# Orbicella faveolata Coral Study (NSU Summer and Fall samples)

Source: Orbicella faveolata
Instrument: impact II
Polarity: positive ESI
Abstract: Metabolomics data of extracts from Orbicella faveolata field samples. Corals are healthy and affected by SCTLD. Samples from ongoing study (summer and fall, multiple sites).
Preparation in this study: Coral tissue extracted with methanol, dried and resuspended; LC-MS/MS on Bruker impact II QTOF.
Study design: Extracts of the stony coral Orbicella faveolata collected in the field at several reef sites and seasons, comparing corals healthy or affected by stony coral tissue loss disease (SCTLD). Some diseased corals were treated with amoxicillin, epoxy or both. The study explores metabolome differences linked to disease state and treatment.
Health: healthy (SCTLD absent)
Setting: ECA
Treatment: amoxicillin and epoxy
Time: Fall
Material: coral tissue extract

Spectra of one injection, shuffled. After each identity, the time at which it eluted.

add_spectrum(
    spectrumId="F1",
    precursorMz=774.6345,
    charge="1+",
    peakList=[(184.0735, 100), (104.1072, 18, "C5H14NO+"), (774.6343, 15, "C44H89NO7P+ (precursor)"), (772.5704, 15), (132.1024, 7, "C6H14NO2+"), (86.0968, 5, "C5H12N+")]
)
ether phosphatidylcholine; PC O-36:1; C44H88NO7P; [M+H]+. Sum composition; the individual chains are not resolved. Eluted at 20.4 min.

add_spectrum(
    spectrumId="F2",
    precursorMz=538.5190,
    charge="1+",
    peakList=[(264.2683, 100, "C18H34N+"), (520.5071, 26, "C34H66NO2+ loss of H2O"), (282.2793, 13, "C18H36NO+"), (252.2688, 11, "C17H34N+"), (502.4985, 3), (82.0650, 3), (95.0853, 2), (256.2632, 2), (109.1011, 1)]
)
[M+H]+ of Cer 18:1;O2/16:0, C34H67NO3 (rule-based lipid annotation). Double-bond positions are not determined. Eluted at 22.2 min.

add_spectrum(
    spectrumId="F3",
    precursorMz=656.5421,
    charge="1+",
    peakList=[(446.3478, 100, "C24H48NO6+"), (656.5441, 94, "C38H74NO7+ (precursor)"), (236.1492, 90, "C10H22NO5+"), (85.0281, 20, "C4H5O2+"), (428.3380, 19, "C24H46NO5+"), (144.1021, 14, "C7H14NO2+"), (654.5655, 12), (104.1071, 11), (95.0848, 3), (109.1010, 2), (71.0850, 1)]
)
DGTS 28:0, C38H73NO7, [M+H]+; DGTS or DGTA betaine lipid by its class-specific fragments. Eluted at 21.9 min.

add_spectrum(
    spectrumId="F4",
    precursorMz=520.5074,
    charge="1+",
    peakList=[(264.2681, 100, "C18H34N+"), (137.0597, 43, "C8H9O2+"), (277.1792, 39), (520.5070, 23, "C34H66NO2+ (precursor)"), (93.0699, 5, "C7H9+"), (81.0696, 4, "C6H9+")]
)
ceramide; Cer 18:1;O2/16:0; C34H67NO3; [M+H-H2O]+. Double-bond positions are not determined. Eluted at 22.4 min.

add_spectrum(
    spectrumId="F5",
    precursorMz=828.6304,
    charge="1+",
    peakList=[(828.6299, 100, "C50H86NO8+ (precursor)"), (104.1066, 75, "C5H14NO+"), (132.1013, 25, "C6H14NO2+"), (184.0725, 10), (500.3964, 1)]
)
Tentative composition C50H86NO8+. Eluted at 23.1 min.

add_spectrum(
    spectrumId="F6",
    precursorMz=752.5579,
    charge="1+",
    peakList=[(361.2729, 100, "C23H37O3+"), (752.5586, 92, "C43H79NO7P+ (precursor)"), (392.2915, 52, "C20H43NO4P+"), (95.0853, 31, "C7H11+"), (93.0695, 29, "C7H9+"), (81.0696, 28), (119.0848, 28, "C9H11+"), (294.3156, 26, "C20H40N+"), (107.0851, 23, "C8H11+"), (203.1794, 21, "C15H23+"), (105.0698, 21, "C8H9+"), (611.5381, 20), (133.1011, 20, "C10H13+"), (85.0283, 18)]
)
C43H78NO7P, [M+H]+: PE O-38:5 or an isomer (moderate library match). Only the total of carbons and double bonds is known. (ether phosphatidylethanolamine). Eluted at 20.7 min.

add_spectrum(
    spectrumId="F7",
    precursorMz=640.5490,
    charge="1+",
    peakList=[(85.0282, 100, "C4H5O2+"), (640.5481, 91, "C38H74NO6+ (precursor)"), (638.5323, 34), (297.2055, 14, "C17H29O4+"), (95.0855, 12, "C7H11+"), (177.1638, 9, "C13H21+"), (144.1017, 9), (195.1747, 8, "C13H23O+"), (109.1011, 8, "C8H13+"), (295.1902, 7, "C17H27O4+"), (97.1008, 7, "C7H13+"), (81.0697, 6, "C6H9+"), (123.1169, 4, "C9H15+"), (86.0315, 4)]
)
Precursor ion composition C38H74NO6+; no structure assigned. Eluted at 20.9 min.

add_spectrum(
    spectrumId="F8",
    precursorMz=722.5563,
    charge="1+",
    peakList=[(104.1067, 100, "C5H14NO+"), (722.5541, 87, "C42H76NO8+ (precursor)"), (132.1016, 34, "C6H14NO2+"), (720.5739, 10), (178.1062, 5, "C7H16NO4+"), (105.1102, 5), (86.0963, 3)]
)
Likely formula C42H75NO8 ([M+H]+, ion C42H76NO8+). Class: Glycerolipids. Estimated probability 0.98. Eluted at 20.9 min.

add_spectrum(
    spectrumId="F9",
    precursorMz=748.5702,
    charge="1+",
    peakList=[(104.1069, 100, "C5H14NO+"), (748.5693, 68, "C44H78NO8+ (precursor)"), (132.1017, 37, "C6H14NO2+"), (184.0731, 20), (178.1072, 8, "C7H16NO4+"), (105.1099, 5), (86.0961, 5, "C5H12N+"), (746.6005, 3), (472.3634, 2), (492.3332, 2), (73.0279, 2), (361.2725, 1)]
)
Tentative composition C44H78NO8+. Eluted at 21.0 min.

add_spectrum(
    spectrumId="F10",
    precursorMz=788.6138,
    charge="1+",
    peakList=[(184.0731, 100), (788.6167, 19, "C44H87NO8P+ (precursor)"), (786.6225, 14), (236.1491, 6, "C10H22NO5+"), (522.3793, 6), (124.9999, 3), (86.0961, 3), (500.3949, 2)]
)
PC 36:1, C44H86NO8P, [M+H]+; phosphatidylcholine by its class-specific fragments. Only the total of carbons and double bonds is known. Eluted at 23.7 min.

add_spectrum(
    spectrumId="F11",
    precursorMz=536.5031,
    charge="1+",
    peakList=[(262.2526, 100, "C18H32N+"), (518.4921, 38, "C34H64NO2+ loss of H2O"), (280.2633, 14, "C18H34NO+"), (94.0650, 13, "C6H8N+"), (250.2523, 8, "C17H32N+"), (95.0853, 5, "C7H11+"), (500.4798, 4, "C34H62NO+ loss of 2 H2O"), (81.0696, 4), (119.0854, 4), (105.0699, 3), (133.1011, 3), (79.0537, 3), (67.0541, 1)]
)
Likely formula C34H65NO3 ([M+H]+, ion C34H66NO3+). Estimated probability 0.96. Eluted at 21.3 min.

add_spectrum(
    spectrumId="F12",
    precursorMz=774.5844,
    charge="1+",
    peakList=[(104.1069, 100, "C5H14NO+"), (774.5842, 59, "C46H80NO8+ (precursor)"), (772.5694, 46), (132.1018, 35, "C6H14NO2+"), (184.0732, 16), (178.1077, 6, "C7H16NO4+"), (105.1100, 6), (86.0964, 4, "C5H12N+"), (444.3315, 1)]
)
Tentative composition C46H80NO8+. Eluted at 20.9 min.

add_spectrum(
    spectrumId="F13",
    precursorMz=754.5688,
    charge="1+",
    peakList=[(361.2729, 100, "C23H37O3+"), (752.5569, 75), (392.2917, 48, "C20H43NO4P+"), (95.0855, 27, "C7H11+"), (294.3154, 24, "C20H40N+"), (119.0850, 21, "C9H11+"), (611.5369, 19, "C41H71O3+ loss of C2H10NO4P"), (133.1011, 18, "C10H13+"), (81.0695, 18, "C6H9+"), (203.1787, 16, "C15H23+"), (105.0700, 15, "C8H9+"), (85.0282, 15, "C4H5O2+"), (97.0650, 12, "C6H9O+"), (307.2990, 11, "C21H39O+")]
)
Formula only (level 4): C43H80NO7P, [M+H]+. Eluted at 20.8 min.

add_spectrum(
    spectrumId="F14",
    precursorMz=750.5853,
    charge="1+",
    peakList=[(104.1068, 100, "C5H14NO+"), (750.5861, 85, "C44H80NO8+ (precursor)"), (132.1015, 37, "C6H14NO2+"), (361.2729, 10, "C23H37O3+"), (184.0730, 7), (178.1072, 7, "C7H16NO4+"), (105.1099, 5), (392.2927, 5, "C27H38NO+"), (86.0963, 4, "C5H12N+"), (611.5383, 2), (294.3156, 2), (494.3489, 2), (93.0693, 2), (119.0855, 2)]
)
Ion formula C44H80NO8+; adduct and structure open. Class: Glycerolipids. Estimated probability 0.99. Eluted at 21.8 min.
